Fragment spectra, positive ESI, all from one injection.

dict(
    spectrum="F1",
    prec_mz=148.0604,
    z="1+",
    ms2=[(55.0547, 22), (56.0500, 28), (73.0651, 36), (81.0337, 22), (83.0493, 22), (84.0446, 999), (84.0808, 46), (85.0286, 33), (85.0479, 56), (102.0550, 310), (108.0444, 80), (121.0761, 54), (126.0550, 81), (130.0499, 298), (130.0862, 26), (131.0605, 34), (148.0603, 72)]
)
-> Tentative: glutamic acid (C5H9NO4, [M+H]+), NC(CCC(=O)O)C(=O)O, or a close isomer. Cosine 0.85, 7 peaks. It comes off at 0.8 min.
Annotated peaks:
m/z 56.0500 C3H6N+ (loss of C2H4O4)
m/z 84.0446 C4H6NO+ (loss of CH2O2 + H2O)
m/z 85.0286 C4H5O2+ (loss of CH5NO2)
m/z 102.0550 C4H8NO2+ (loss of CH2O2)
m/z 130.0499 C5H8NO3+ (loss of H2O)
m/z 148.0603 C5H10NO4+ (precursor)

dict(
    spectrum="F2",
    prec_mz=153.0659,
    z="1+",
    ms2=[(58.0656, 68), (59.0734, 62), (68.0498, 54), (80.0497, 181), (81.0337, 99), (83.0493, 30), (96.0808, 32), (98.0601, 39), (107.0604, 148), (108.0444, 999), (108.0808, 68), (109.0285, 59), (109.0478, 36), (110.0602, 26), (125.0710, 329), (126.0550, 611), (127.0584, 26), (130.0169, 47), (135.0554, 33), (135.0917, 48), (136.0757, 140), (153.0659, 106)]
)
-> C7H9N2O2+; most likely C7H8N2O2 as [M+H]+. No structure assigned. It comes off at 1.0 min.
Annotated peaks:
m/z 68.0498 C4H6N+ (loss of C3H3NO2)
m/z 80.0497 C5H6N+ (loss of C2H3NO2)
m/z 81.0337 C5H5O+ (loss of C2H4N2O)
m/z 107.0604 C6H7N2+ (loss of CH2O2)
m/z 108.0444 C6H6NO+ (loss of CH3NO)
m/z 109.0285 C6H5O2+ (loss of CH4N2)
m/z 125.0710 C6H9N2O+ (loss of CO)
m/z 126.0550 C6H8NO2+ (loss of HCN)
m/z 153.0659 C7H9N2O2+ (precursor)

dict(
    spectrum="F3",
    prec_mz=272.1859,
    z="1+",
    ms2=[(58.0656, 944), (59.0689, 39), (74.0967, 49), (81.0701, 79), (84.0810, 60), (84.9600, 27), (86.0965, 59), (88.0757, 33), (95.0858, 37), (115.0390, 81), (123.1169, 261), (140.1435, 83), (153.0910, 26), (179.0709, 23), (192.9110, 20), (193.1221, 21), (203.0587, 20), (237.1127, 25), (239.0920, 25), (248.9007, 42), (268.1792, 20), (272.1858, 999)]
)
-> C14H26NO4+; most likely C14H25NO4 as [M+H]+. No structure assigned. Likely class: Fatty Acyls. It comes off at 1.3 min.
Annotated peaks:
m/z 58.0656 C3H8N+
m/z 74.0967 C4H12N+
m/z 81.0701 C6H9+
m/z 84.0810 C5H10N+
m/z 86.0965 C5H12N+
m/z 115.0390 C5H7O3+
m/z 123.1169 C9H15+
m/z 140.1435 C9H18N+
m/z 272.1858 C14H26NO4+ (precursor)
Possible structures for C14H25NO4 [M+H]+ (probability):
COC(=O)CCC(=O)OC1CC(C)(C)NC(C)(C)C1: 0.25
CC1(C)CC(OC(=O)CCCC(=O)O)CC(C)(C)N1: 0.23
CC(CC(=O)OC1CC(C)(C)NC(C)(C)C1)C(=O)O: 0.04
not listed: 0.48

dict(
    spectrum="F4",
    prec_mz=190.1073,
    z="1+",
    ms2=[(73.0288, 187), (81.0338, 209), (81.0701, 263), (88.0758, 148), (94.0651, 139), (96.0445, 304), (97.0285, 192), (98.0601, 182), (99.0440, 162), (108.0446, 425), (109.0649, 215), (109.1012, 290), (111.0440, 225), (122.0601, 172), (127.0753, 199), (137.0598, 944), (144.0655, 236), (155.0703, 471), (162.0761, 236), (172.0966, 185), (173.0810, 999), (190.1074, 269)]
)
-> The ion is C8H16NO4+. It comes off at 1.1 min.
Annotated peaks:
m/z 73.0288 C3H5O2+
m/z 81.0338 C5H5O+
m/z 81.0701 C6H9+
m/z 97.0285 C5H5O2+ (loss of C3H11NO2)
m/z 99.0440 C5H7O2+ (loss of C3H9NO2)
m/z 109.0649 C7H9O+ (loss of CH7NO3)
m/z 111.0440 C6H7O2+ (loss of C2H9NO2)
m/z 127.0753 C7H11O2+ (loss of CH5NO2)
m/z 137.0598 C8H9O2+ (loss of 2 H2O + NH3)
m/z 155.0703 C8H11O3+ (loss of H2O + NH3)
m/z 162.0761 C6H12NO4+ (loss of C2H4)
m/z 172.0966 C8H14NO3+ (loss of H2O)
m/z 173.0810 C8H13O4+ (loss of NH3)
m/z 190.1074 C8H16NO4+ (precursor)

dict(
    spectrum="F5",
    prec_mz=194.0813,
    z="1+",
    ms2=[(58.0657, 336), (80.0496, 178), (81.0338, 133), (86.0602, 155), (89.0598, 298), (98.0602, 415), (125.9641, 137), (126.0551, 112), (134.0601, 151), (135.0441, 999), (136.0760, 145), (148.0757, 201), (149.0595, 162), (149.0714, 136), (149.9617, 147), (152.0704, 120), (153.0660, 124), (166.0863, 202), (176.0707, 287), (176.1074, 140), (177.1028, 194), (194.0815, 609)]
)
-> The ion is C10H12NO3+. It comes off at 1.2 min.
Annotated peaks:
m/z 58.0657 C3H8N+
m/z 80.0496 C5H6N+
m/z 81.0338 C5H5O+
m/z 86.0602 C4H8NO+
m/z 89.0598 C4H9O2+
m/z 98.0602 C5H8NO+ (loss of C5H4O2)
m/z 126.0551 C6H8NO2+ (loss of C4H4O)
m/z 134.0601 C8H8NO+ (loss of C2H4O2)
m/z 135.0441 C8H7O2+ (loss of C2H5NO)
m/z 136.0760 C8H10NO+ (loss of C2H2O2)
m/z 148.0757 C9H10NO+ (loss of CH2O2)
m/z 149.0595 C9H9O2+ (loss of CH3NO)
m/z 152.0704 C8H10NO2+ (loss of C2H2O)
m/z 166.0863 C9H12NO2+ (loss of CO)
m/z 176.0707 C10H10NO2+ (loss of H2O)
m/z 194.0815 C10H12NO3+ (precursor)

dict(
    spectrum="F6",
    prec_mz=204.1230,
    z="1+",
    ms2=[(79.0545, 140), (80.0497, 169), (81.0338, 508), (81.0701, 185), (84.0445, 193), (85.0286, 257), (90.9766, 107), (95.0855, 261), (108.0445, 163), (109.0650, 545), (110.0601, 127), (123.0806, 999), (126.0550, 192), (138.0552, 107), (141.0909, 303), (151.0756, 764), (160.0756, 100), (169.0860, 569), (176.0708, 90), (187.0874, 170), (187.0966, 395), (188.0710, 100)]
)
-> The ion is C9H18NO4+. It comes off at 1.2 min.
Annotated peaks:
m/z 79.0545 C6H7+
m/z 81.0338 C5H5O+
m/z 81.0701 C6H9+
m/z 85.0286 C4H5O2+
m/z 95.0855 C7H11+
m/z 109.0650 C7H9O+ (loss of C2H9NO3)
m/z 123.0806 C8H11O+ (loss of CH7NO3)
m/z 141.0909 C8H13O2+ (loss of CH5NO2)
m/z 151.0756 C9H11O2+ (loss of 2 H2O + NH3)
m/z 169.0860 C9H13O3+ (loss of H2O + NH3)
m/z 187.0966 C9H15O4+ (loss of NH3)

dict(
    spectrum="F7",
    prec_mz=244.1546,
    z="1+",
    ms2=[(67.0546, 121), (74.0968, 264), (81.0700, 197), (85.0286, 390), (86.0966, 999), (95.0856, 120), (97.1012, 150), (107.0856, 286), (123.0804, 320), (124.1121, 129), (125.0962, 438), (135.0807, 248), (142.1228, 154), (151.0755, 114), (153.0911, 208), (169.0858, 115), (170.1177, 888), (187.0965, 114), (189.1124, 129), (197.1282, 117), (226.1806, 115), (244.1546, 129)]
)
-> The ion is C12H22NO4+. It comes off at 1.3 min.
Annotated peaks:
m/z 67.0546 C5H7+
m/z 74.0968 C4H12N+
m/z 81.0700 C6H9+
m/z 85.0286 C4H5O2+
m/z 86.0966 C5H12N+
m/z 95.0856 C7H11+
m/z 97.1012 C7H13+
m/z 107.0856 C8H11+
m/z 123.0804 C8H11O+
m/z 124.1121 C8H14N+
m/z 125.0962 C8H13O+
m/z 135.0807 C9H11O+
m/z 142.1228 C8H16NO+
m/z 151.0755 C9H11O2+ (loss of C3H11NO2)
m/z 153.0911 C9H13O2+ (loss of C3H9NO2)
m/z 169.0858 C9H13O3+ (loss of C3H9NO)
m/z 170.1177 C9H16NO2+ (loss of C3H6O2)
m/z 187.0965 C9H15O4+ (loss of C3H7N)
m/z 189.1124 C9H17O4+ (loss of C3H5N)
m/z 244.1546 C12H22NO4+ (precursor)

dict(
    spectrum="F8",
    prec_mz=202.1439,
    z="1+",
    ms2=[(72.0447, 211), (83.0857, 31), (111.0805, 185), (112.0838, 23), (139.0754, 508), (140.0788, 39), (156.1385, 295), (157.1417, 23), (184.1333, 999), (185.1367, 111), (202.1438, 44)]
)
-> C10H20NO3+; most likely C10H19NO3 as [M+H]+. No structure assigned. Likely class: Fatty Acyls. It comes off at 2.3 min.
Annotated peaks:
m/z 72.0447 C3H6NO+
m/z 111.0805 C7H11O+ (loss of C3H9NO2)
m/z 139.0754 C8H11O2+ (loss of C2H9NO)
m/z 156.1385 C9H18NO+ (loss of CH2O2)
m/z 184.1333 C10H18NO2+ (loss of H2O)
m/z 202.1438 C10H20NO3+ (precursor)
Possible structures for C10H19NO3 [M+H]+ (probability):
8-(dimethylamino)-8-oxooctanoic acid, CN(C)C(=O)CCCCCCC(=O)O (in silico): 0.19
not listed: 0.81

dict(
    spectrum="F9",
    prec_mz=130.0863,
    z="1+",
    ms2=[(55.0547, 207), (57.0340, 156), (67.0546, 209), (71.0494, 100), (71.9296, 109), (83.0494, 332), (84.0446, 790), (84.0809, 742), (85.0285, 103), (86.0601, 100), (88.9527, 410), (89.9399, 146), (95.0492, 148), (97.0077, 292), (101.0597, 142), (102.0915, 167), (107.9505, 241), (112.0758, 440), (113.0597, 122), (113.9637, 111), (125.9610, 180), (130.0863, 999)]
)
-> The ion is C6H12NO2+. It comes off at 0.9 min.
Annotated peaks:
m/z 55.0547 C4H7+ (loss of C2H5NO2)
m/z 57.0340 C3H5O+ (loss of C3H7NO)
m/z 67.0546 C5H7+ (loss of CH5NO2)
m/z 71.0494 C4H7O+ (loss of C2H5NO)
m/z 83.0494 C5H7O+ (loss of CH5NO)
m/z 84.0446 C4H6NO+ (loss of C2H6O)
m/z 84.0809 C5H10N+ (loss of CH2O2)
m/z 85.0285 C4H5O2+ (loss of C2H7N)
m/z 86.0601 C4H8NO+ (loss of C2H4O)
m/z 95.0492 C6H7O+ (loss of H2O + NH3)
m/z 101.0597 C5H9O2+ (loss of CH3N)
m/z 102.0915 C5H12NO+ (loss of CO)
m/z 112.0758 C6H10NO+ (loss of H2O)
m/z 113.0597 C6H9O2+ (loss of NH3)
m/z 130.0863 C6H12NO2+ (precursor)
Possible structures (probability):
Nipecotic acid, O=C(O)C1CCCNC1 as [M+H]+: 0.10
Afegostat, OCC1CNCC(O)C1O as [M+H-H2O]+: 0.09
Isonipecotic acid, O=C(O)C1CCNCC1 as [M+H]+: 0.04
not listed: 0.77

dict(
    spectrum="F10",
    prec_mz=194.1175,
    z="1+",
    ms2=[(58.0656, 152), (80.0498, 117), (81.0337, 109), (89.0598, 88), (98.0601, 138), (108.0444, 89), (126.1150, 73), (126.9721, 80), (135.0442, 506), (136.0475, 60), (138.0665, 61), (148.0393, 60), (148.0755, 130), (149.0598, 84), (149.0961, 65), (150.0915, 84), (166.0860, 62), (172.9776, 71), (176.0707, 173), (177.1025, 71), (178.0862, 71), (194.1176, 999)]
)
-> The ion is C11H16NO2+. It comes off at 1.0 min.
Annotated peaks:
m/z 58.0656 C3H8N+
m/z 80.0498 C5H6N+
m/z 81.0337 C5H5O+
m/z 98.0601 C5H8NO+ (loss of C6H8O)
m/z 108.0444 C6H6NO+ (loss of C5H10O)
m/z 135.0442 C8H7O2+ (loss of C3H9N)
m/z 148.0755 C9H10NO+ (loss of C2H6O)
m/z 149.0598 C9H9O2+ (loss of C2H7N)
m/z 149.0961 C10H13O+ (loss of CH3NO)
m/z 150.0915 C9H12NO+ (loss of C2H4O)
m/z 166.0860 C9H12NO2+ (loss of C2H4)
m/z 178.0862 C10H12NO2+ (loss of CH4)
m/z 194.1176 C11H16NO2+ (precursor)
Possible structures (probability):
(3-carboxyphenyl)methyl-trimethylazanium, C[N+](C)(C)Cc1cccc(C(=O)O)c1 as [M]+: 0.21
(4-carboxyphenyl)methyl-trimethylazanium, C[N+](C)(C)Cc1ccc(C(=O)O)cc1 as [M]+: 0.15
1,3-Benzodioxolylbutanamine, CCC(N)Cc1ccc2c(c1)OCO2 as [M+H]+: 0.08
C[N+](C)(C)Cc1ccc2c(c1)OCO2 as [M]+ (in silico): 0.03
not listed: 0.53

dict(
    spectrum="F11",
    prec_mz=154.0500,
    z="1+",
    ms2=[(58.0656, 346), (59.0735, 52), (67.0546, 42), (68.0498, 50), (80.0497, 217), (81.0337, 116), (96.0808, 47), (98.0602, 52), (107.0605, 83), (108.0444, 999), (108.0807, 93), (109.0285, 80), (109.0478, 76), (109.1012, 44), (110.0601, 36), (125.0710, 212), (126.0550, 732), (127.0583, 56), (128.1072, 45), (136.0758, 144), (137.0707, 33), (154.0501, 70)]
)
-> C7H8NO3+; most likely C7H7NO3 as [M+H]+. No structure assigned. It comes off at 1.5 min.
Annotated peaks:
m/z 67.0546 C5H7+ (loss of C2HNO3)
m/z 68.0498 C4H6N+ (loss of C3H2O3)
m/z 80.0497 C5H6N+ (loss of C2H2O3)
m/z 81.0337 C5H5O+ (loss of C2H3NO2)
m/z 98.0602 C5H8NO+ (loss of C2O2)
m/z 108.0444 C6H6NO+ (loss of CH2O2)
m/z 109.0285 C6H5O2+ (loss of CH3NO)
m/z 126.0550 C6H8NO2+ (loss of CO)
m/z 154.0501 C7H8NO3+ (precursor)

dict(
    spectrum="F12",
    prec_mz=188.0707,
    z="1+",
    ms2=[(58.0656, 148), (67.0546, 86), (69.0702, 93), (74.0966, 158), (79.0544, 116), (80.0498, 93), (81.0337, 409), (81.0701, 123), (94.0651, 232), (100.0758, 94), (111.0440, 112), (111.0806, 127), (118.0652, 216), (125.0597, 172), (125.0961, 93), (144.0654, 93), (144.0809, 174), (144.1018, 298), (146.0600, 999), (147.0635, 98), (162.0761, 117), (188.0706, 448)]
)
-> The ion is C11H10NO2+. It comes off at 0.9 min.
Annotated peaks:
m/z 67.0546 C5H7+
m/z 79.0544 C6H7+
m/z 80.0498 C5H6N+
m/z 81.0337 C5H5O+
m/z 111.0440 C6H7O2+ (loss of C5H3N)
m/z 118.0652 C8H8N+ (loss of C3H2O2)
m/z 144.0809 C10H10N+ (loss of CO2)
m/z 146.0600 C9H8NO+ (loss of C2H2O)
m/z 188.0706 C11H10NO2+ (precursor)

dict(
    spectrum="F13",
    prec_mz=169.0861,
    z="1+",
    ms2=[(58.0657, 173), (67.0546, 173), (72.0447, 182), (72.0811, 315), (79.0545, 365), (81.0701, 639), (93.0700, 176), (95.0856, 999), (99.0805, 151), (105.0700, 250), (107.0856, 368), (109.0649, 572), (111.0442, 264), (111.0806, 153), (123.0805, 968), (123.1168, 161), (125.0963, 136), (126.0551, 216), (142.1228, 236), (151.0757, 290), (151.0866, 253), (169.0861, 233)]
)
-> The ion is C9H13O3+. It comes off at 1.3 min.
Annotated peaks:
m/z 67.0546 C5H7+
m/z 79.0545 C6H7+ (loss of C3H6O3)
m/z 81.0701 C6H9+ (loss of C3H4O3)
m/z 93.0700 C7H9+ (loss of C2H4O3)
m/z 95.0856 C7H11+ (loss of C2H2O3)
m/z 99.0805 C6H11O+ (loss of C3H2O2)
m/z 105.0700 C8H9+ (loss of CH2O2 + H2O)
m/z 107.0856 C8H11+ (loss of CH2O3)
m/z 109.0649 C7H9O+ (loss of C2H4O2)
m/z 111.0442 C6H7O2+ (loss of C3H6O)
m/z 111.0806 C7H11O+ (loss of C2H2O2)
m/z 123.0805 C8H11O+ (loss of CH2O2)
m/z 125.0963 C8H13O+ (loss of CO2)
m/z 151.0757 C9H11O2+ (loss of H2O)
m/z 169.0861 C9H13O3+ (precursor)

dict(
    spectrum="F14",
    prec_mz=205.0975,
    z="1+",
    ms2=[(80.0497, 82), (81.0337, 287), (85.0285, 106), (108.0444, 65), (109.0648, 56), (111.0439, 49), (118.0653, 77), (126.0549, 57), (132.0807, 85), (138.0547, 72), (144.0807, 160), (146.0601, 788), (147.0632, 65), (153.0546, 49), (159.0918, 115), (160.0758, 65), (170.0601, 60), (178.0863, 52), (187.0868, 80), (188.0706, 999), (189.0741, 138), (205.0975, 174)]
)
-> Tentative: Tryptophan (C11H12N2O2, [M+H]+), NC(Cc1c[nH]c2ccccc12)C(=O)O, or a close isomer. Ambiguous: O=C(O)CNCc1c[nH]c2ccccc12 fits too. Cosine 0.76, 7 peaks. It comes off at 0.9 min.
Annotated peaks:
m/z 118.0653 C8H8N+ (loss of C3H5NO2)
m/z 132.0807 C9H10N+ (loss of C2H3NO2)
m/z 144.0807 C10H10N+ (loss of CH3NO2)
m/z 146.0601 C9H8NO+ (loss of C2H5NO)
m/z 159.0918 C10H11N2+ (loss of CH2O2)
m/z 160.0758 C10H10NO+ (loss of CH3NO)
m/z 170.0601 C11H8NO+ (loss of H2O + NH3)
m/z 188.0706 C11H10NO2+ (loss of NH3)
m/z 205.0975 C11H13N2O2+ (precursor)

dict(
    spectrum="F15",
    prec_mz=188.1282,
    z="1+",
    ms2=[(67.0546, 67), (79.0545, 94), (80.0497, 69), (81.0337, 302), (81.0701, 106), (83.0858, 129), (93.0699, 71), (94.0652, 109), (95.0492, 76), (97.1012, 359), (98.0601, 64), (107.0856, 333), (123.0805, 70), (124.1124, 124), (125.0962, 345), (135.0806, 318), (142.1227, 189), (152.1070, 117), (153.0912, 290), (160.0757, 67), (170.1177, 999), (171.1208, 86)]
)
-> C9H18NO3+; most likely C9H17NO3 as [M+H]+. No structure assigned. Likely class: Fatty Acyls. It comes off at 1.5 min.
Annotated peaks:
m/z 67.0546 C5H7+
m/z 79.0545 C6H7+
m/z 80.0497 C5H6N+
m/z 81.0337 C5H5O+
m/z 81.0701 C6H9+
m/z 83.0858 C6H11+
m/z 93.0699 C7H9+ (loss of C2H9NO3)
m/z 94.0652 C6H8N+ (loss of C3H10O3)
m/z 95.0492 C6H7O+ (loss of C3H11NO2)
m/z 97.1012 C7H13+ (loss of C2H5NO3)
m/z 98.0601 C5H8NO+ (loss of C4H10O2)
m/z 107.0856 C8H11+ (loss of CH7NO3)
m/z 123.0805 C8H11O+ (loss of CH7NO2)
m/z 124.1124 C8H14N+ (loss of CH2O2 + H2O)
m/z 125.0962 C8H13O+ (loss of CH5NO2)
m/z 135.0806 C9H11O+ (loss of 2 H2O + NH3)
m/z 142.1227 C8H16NO+ (loss of CH2O2)
m/z 152.1070 C9H14NO+ (loss of 2 H2O)
m/z 153.0912 C9H13O2+ (loss of H2O + NH3)
m/z 170.1177 C9H16NO2+ (loss of H2O)
Possible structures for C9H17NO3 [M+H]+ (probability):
9-amino-9-oxononanoic acid, NC(=O)CCCCCCCC(=O)O: 0.52
8-amino-7-oxononanoic acid, CC(N)C(=O)CCCCCC(=O)O: 0.07
8-amino-2-methyl-8-oxooctanoic acid, CC(CCCCCC(N)=O)C(=O)O: 0.05
not listed: 0.36

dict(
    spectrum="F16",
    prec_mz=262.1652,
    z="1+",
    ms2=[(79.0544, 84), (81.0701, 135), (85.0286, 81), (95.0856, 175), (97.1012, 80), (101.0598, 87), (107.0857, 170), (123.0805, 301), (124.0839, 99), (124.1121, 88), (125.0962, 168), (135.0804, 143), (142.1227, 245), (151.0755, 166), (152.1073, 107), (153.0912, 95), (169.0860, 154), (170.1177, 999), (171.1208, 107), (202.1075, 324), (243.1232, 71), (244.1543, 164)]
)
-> The ion is C12H24NO5+. It comes off at 1.3 min.
Annotated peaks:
m/z 79.0544 C6H7+
m/z 81.0701 C6H9+
m/z 85.0286 C4H5O2+
m/z 95.0856 C7H11+
m/z 97.1012 C7H13+
m/z 101.0598 C5H9O2+
m/z 107.0857 C8H11+
m/z 123.0805 C8H11O+
m/z 124.1121 C8H14N+
m/z 125.0962 C8H13O+
m/z 135.0804 C9H11O+
m/z 142.1227 C8H16NO+
m/z 151.0755 C9H11O2+
m/z 152.1073 C9H14NO+
m/z 153.0912 C9H13O2+
m/z 169.0860 C9H13O3+ (loss of C3H11NO2)
m/z 170.1177 C9H16NO2+ (loss of C3H8O3)
m/z 202.1075 C9H16NO4+ (loss of C3H8O)
m/z 244.1543 C12H22NO4+ (loss of H2O)

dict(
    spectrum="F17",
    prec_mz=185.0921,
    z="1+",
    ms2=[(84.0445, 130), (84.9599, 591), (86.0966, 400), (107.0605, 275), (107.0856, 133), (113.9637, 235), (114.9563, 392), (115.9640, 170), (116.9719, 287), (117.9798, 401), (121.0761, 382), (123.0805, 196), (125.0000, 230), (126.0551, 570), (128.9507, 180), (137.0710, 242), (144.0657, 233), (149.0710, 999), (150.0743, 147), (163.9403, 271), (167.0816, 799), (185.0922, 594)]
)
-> The ion is C8H13N2O3+. It comes off at 1.9 min.
Annotated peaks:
m/z 84.0445 C4H6NO+
m/z 86.0966 C5H12N+ (loss of C3HNO3)
m/z 107.0605 C6H7N2+ (loss of C2H6O3)
m/z 121.0761 C7H9N2+ (loss of CH2O2 + H2O)
m/z 126.0551 C6H8NO2+ (loss of C2H5NO)
m/z 137.0710 C7H9N2O+ (loss of CH4O2)
m/z 144.0657 C6H10NO3+ (loss of C2H3N)
m/z 149.0710 C8H9N2O+ (loss of 2 H2O)
m/z 167.0816 C8H11N2O2+ (loss of H2O)
m/z 185.0922 C8H13N2O3+ (precursor)
Possible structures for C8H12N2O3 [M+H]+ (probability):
4-pyrazin-2-ylbutane-1,2,3-triol, OCC(O)C(O)Cc1cnccn1: 0.22
3-[3-(hydroxymethyl)pyrazin-2-yl]propane-1,2-diol, OCc1nccnc1CC(O)CO: 0.06
not listed: 0.72

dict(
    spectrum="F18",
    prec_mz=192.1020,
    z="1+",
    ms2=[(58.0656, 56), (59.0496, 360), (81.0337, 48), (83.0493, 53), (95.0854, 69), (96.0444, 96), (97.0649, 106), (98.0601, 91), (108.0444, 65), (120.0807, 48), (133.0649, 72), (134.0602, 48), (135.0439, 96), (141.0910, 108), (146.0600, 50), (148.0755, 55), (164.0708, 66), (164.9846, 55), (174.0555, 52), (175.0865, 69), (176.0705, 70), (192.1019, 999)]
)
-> The ion is C11H14NO2+. It comes off at 1.4 min.
Annotated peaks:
m/z 58.0656 C3H8N+
m/z 59.0496 C3H7O+
m/z 81.0337 C5H5O+
m/z 83.0493 C5H7O+
m/z 95.0854 C7H11+ (loss of C4H3NO2)
m/z 96.0444 C5H6NO+ (loss of C6H8O)
m/z 97.0649 C6H9O+ (loss of C5H5NO)
m/z 98.0601 C5H8NO+ (loss of C6H6O)
m/z 108.0444 C6H6NO+ (loss of C5H8O)
m/z 120.0807 C8H10N+ (loss of C3H4O2)
m/z 133.0649 C9H9O+ (loss of C2H5NO)
m/z 134.0602 C8H8NO+ (loss of C3H6O)
m/z 135.0439 C8H7O2+ (loss of C3H7N)
m/z 146.0600 C9H8NO+ (loss of C2H6O)
m/z 148.0755 C9H10NO+ (loss of C2H4O)
m/z 164.0708 C9H10NO2+ (loss of C2H4)
m/z 176.0705 C10H10NO2+ (loss of CH4)
m/z 192.1019 C11H14NO2+ (precursor)

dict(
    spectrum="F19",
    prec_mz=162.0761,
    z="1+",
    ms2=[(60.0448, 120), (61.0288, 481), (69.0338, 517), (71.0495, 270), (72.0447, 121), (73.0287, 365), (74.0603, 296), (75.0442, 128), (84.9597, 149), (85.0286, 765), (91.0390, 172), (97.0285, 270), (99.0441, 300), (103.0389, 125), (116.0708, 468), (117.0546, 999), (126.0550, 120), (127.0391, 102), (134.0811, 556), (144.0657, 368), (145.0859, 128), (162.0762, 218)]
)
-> Formula only (level 4): ion C6H12NO4+; adduct uncertain. It comes off at 1.2 min.
Annotated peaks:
m/z 60.0448 C2H6NO+
m/z 61.0288 C2H5O2+
m/z 69.0338 C4H5O+ (loss of C2H7NO3)
m/z 71.0495 C4H7O+ (loss of C2H5NO3)
m/z 72.0447 C3H6NO+ (loss of C3H6O3)
m/z 73.0287 C3H5O2+ (loss of C3H7NO2)
m/z 74.0603 C3H8NO+ (loss of C3H4O3)
m/z 75.0442 C3H7O2+ (loss of C3H5NO2)
m/z 85.0286 C4H5O2+ (loss of C2H7NO2)
m/z 91.0390 C3H7O3+ (loss of C3H5NO)
m/z 97.0285 C5H5O2+ (loss of CH7NO2)
m/z 99.0441 C5H7O2+ (loss of CH5NO2)
m/z 103.0389 C4H7O3+ (loss of C2H5NO)
m/z 116.0708 C5H10NO2+ (loss of CH2O2)
m/z 117.0546 C5H9O3+ (loss of CH3NO)
m/z 126.0550 C6H8NO2+ (loss of 2 H2O)
m/z 127.0391 C6H7O3+ (loss of H2O + NH3)
m/z 134.0811 C5H12NO3+ (loss of CO)
m/z 144.0657 C6H10NO3+ (loss of H2O)
m/z 162.0762 C6H12NO4+ (precursor)

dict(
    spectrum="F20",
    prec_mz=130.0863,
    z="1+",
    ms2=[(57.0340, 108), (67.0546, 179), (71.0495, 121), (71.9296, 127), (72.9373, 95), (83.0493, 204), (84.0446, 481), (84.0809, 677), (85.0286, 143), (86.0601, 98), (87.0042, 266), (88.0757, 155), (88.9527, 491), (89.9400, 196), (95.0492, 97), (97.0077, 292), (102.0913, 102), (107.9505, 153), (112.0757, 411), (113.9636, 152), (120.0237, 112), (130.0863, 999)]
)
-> The ion is C6H12NO2+. It comes off at 1.8 min.
Annotated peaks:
m/z 57.0340 C3H5O+ (loss of C3H7NO)
m/z 67.0546 C5H7+ (loss of CH5NO2)
m/z 71.0495 C4H7O+ (loss of C2H5NO)
m/z 83.0493 C5H7O+ (loss of CH5NO)
m/z 84.0446 C4H6NO+ (loss of C2H6O)
m/z 84.0809 C5H10N+ (loss of CH2O2)
m/z 85.0286 C4H5O2+ (loss of C2H7N)
m/z 86.0601 C4H8NO+ (loss of C2H4O)
m/z 88.0757 C4H10NO+ (loss of C2H2O)
m/z 95.0492 C6H7O+ (loss of H2O + NH3)
m/z 102.0913 C5H12NO+ (loss of CO)
m/z 112.0757 C6H10NO+ (loss of H2O)
m/z 130.0863 C6H12NO2+ (precursor)
Possible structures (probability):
Afegostat, OCC1CNCC(O)C1O as [M+H-H2O]+: 0.25
Nipecotic acid, O=C(O)C1CCCNC1 as [M+H]+: 0.18
2-aminocyclopentanecarboxylic acid, NC1CCCC1C(=O)O as [M+H]+: 0.06
not listed: 0.51

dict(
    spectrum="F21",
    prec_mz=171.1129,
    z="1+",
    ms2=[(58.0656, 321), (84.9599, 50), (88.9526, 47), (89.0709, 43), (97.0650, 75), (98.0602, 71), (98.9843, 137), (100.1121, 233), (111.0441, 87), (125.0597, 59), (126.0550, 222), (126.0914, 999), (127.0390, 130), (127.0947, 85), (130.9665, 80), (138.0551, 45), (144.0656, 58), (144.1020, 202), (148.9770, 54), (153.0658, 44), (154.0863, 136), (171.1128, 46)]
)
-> The ion is C8H15N2O2+. It comes off at 0.9 min.
Annotated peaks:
m/z 58.0656 C3H8N+
m/z 89.0709 C3H9N2O+ (loss of C5H6O)
m/z 97.0650 C6H9O+ (loss of C2H6N2O)
m/z 98.0602 C5H8NO+ (loss of C3H7NO)
m/z 100.1121 C6H14N+ (loss of C2HNO2)
m/z 111.0441 C6H7O2+ (loss of C2H8N2)
m/z 125.0597 C7H9O2+ (loss of CH6N2)
m/z 126.0550 C6H8NO2+ (loss of C2H7N)
m/z 126.0914 C7H12NO+ (loss of CH3NO)
m/z 144.1020 C7H14NO2+ (loss of HCN)
m/z 154.0863 C8H12NO2+ (loss of NH3)
m/z 171.1128 C8H15N2O2+ (precursor)

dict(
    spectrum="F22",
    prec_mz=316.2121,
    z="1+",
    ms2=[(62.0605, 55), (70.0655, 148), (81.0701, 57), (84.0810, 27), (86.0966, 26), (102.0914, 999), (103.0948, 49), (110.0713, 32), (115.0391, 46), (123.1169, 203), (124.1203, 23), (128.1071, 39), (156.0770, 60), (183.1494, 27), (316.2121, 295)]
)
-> C16H30NO5+; most likely C16H29NO5 as [M+H]+. No structure assigned. Likely class: Fatty Acyls. It comes off at 1.3 min.
Annotated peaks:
m/z 62.0605 C2H8NO+
m/z 70.0655 C4H8N+
m/z 81.0701 C6H9+
m/z 102.0914 C5H12NO+
m/z 115.0391 C5H7O3+
m/z 123.1169 C9H15+
m/z 316.2121 C16H30NO5+ (precursor)
Possible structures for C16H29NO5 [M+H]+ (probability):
COC(=O)CCC(=O)OCCN1C(C)(C)CC(O)CC1(C)C: 0.10
CC1(C)CC(OC(=O)CCCC(=O)O)CC(C)(C)N1CCO (in silico): 0.04
COC(=O)CCC(=O)OC1CC(C)(C)N(CCO)C(C)(C)C1 (in silico): 0.04
not listed: 0.82

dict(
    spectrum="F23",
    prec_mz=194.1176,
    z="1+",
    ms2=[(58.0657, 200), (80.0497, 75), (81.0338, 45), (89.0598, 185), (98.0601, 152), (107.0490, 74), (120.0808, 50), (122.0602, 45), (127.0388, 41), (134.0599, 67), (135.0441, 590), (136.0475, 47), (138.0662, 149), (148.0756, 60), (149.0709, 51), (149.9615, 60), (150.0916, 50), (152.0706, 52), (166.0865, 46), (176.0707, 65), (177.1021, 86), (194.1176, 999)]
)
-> The ion is C11H16NO2+. It comes off at 1.7 min.
Annotated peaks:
m/z 58.0657 C3H8N+
m/z 80.0497 C5H6N+
m/z 81.0338 C5H5O+
m/z 98.0601 C5H8NO+ (loss of C6H8O)
m/z 107.0490 C7H7O+ (loss of C4H9NO)
m/z 120.0808 C8H10N+ (loss of C3H6O2)
m/z 122.0602 C7H8NO+ (loss of C4H8O)
m/z 134.0599 C8H8NO+ (loss of C3H8O)
m/z 135.0441 C8H7O2+ (loss of C3H9N)
m/z 148.0756 C9H10NO+ (loss of C2H6O)
m/z 150.0916 C9H12NO+ (loss of C2H4O)
m/z 152.0706 C8H10NO2+ (loss of C3H6)
m/z 166.0865 C9H12NO2+ (loss of C2H4)
m/z 194.1176 C11H16NO2+ (precursor)
Possible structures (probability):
(3-carboxyphenyl)methyl-trimethylazanium, C[N+](C)(C)Cc1cccc(C(=O)O)c1 as [M]+: 0.21
(4-carboxyphenyl)methyl-trimethylazanium, C[N+](C)(C)Cc1ccc(C(=O)O)cc1 as [M]+: 0.15
1,3-Benzodioxolylbutanamine, CCC(N)Cc1ccc2c(c1)OCO2 as [M+H]+: 0.08
C[N+](C)(C)Cc1ccc2c(c1)OCO2 as [M]+ (in silico): 0.03
not listed: 0.53

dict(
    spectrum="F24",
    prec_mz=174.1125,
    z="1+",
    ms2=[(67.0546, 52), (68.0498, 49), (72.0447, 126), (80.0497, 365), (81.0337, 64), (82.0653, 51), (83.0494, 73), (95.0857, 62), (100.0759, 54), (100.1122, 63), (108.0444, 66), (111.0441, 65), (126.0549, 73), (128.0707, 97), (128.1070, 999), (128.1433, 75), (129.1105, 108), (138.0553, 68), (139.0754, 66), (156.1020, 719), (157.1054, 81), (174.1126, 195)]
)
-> C8H16NO3+; most likely C8H15NO3 as [M+H]+. No structure assigned. It comes off at 1.2 min.
Annotated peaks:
m/z 67.0546 C5H7+
m/z 68.0498 C4H6N+
m/z 72.0447 C3H6NO+
m/z 80.0497 C5H6N+ (loss of C3H10O3)
m/z 81.0337 C5H5O+ (loss of C3H11NO2)
m/z 82.0653 C5H8N+ (loss of C3H8O3)
m/z 83.0494 C5H7O+ (loss of C3H9NO2)
m/z 95.0857 C7H11+ (loss of CH5NO3)
m/z 100.0759 C5H10NO+ (loss of C3H6O2)
m/z 100.1122 C6H14N+ (loss of C2H2O3)
m/z 108.0444 C6H6NO+ (loss of C2H10O2)
m/z 111.0441 C6H7O2+ (loss of C2H9NO)
m/z 126.0549 C6H8NO2+ (loss of C2H8O)
m/z 128.0707 C6H10NO2+ (loss of C2H6O)
m/z 128.1070 C7H14NO+ (loss of CH2O2)
m/z 139.0754 C8H11O2+ (loss of H2O + NH3)
m/z 156.1020 C8H14NO2+ (loss of H2O)
m/z 174.1126 C8H16NO3+ (precursor)

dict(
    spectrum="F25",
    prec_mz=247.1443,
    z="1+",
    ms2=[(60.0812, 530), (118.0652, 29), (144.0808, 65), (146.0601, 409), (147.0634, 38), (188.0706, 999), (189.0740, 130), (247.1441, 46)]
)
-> Hypaphorine, C14H18N2O2, [M+H]+, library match (level 2). SMILES C[N+](C)(C)C(Cc1c[nH]c2ccccc12)C(=O)[O-]. (Organic acids and derivatives > Carboxylic acids and derivatives). It comes off at 1.2 min.
Annotated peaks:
m/z 60.0812 C3H10N+ protonated trimethylamine
m/z 118.0652 C8H8N+ (*c1c[nH]c2ccccc12)
m/z 144.0808 C10H10N+
m/z 146.0601 C9H8NO+
m/z 188.0706 C11H10NO2+ (loss of C3H9N)
m/z 247.1441 C14H19N2O2+ (precursor)

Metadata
Species: Homo sapiens
Acquired on: Q Exactive
Study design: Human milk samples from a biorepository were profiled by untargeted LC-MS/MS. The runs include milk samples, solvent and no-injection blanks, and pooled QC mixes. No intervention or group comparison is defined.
Material: human milk
